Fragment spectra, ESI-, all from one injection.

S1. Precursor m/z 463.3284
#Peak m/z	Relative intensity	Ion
403.3072	100	C22H43O6- (C2H4O2 lost)
331.2665	16
111.8596	11
80.0839	9
-> Composition C24H47O8-; not identified further. Likely class: Fatty Acyls. Estimated probability 0.93. tR 12.3 min. CE 30.

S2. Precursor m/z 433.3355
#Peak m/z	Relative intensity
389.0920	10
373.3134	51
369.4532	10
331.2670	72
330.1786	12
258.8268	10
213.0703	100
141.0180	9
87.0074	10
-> No confident match or formula. tR 12.3 min. CE 30.

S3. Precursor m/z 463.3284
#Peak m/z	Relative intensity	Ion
403.3067	100	C22H43O6- (C2H4O2 lost)
348.7706	13
215.9840	10
151.9291	10
-> Composition C24H47O8-; not identified further. Estimated probability 0.91. tR 12.4 min. CE 30.

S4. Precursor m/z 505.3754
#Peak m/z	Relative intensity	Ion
445.3537	100	C25H49O6- (C2H4O2 lost)
331.2676	18
302.9807	4
136.9859	5
116.0664	4
-> Composition C27H53O8-; not identified further. Estimated probability 0.91. tR 12.4 min. CE 30.

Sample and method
Sample origin: Homo sapiens
MS platform: Thermo Q Exactive HF hybrid Orbitrap
Preparation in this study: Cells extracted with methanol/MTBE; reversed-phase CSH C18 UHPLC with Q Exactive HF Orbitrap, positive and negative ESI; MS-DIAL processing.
Time: 6 days
Material: iPSC-derived cardiomyocytes
Method: reversed phase C18, negative mode
Mass range: lowmz
Treatment: fatty acid supplementation
Genotype: HADHA mutant
Data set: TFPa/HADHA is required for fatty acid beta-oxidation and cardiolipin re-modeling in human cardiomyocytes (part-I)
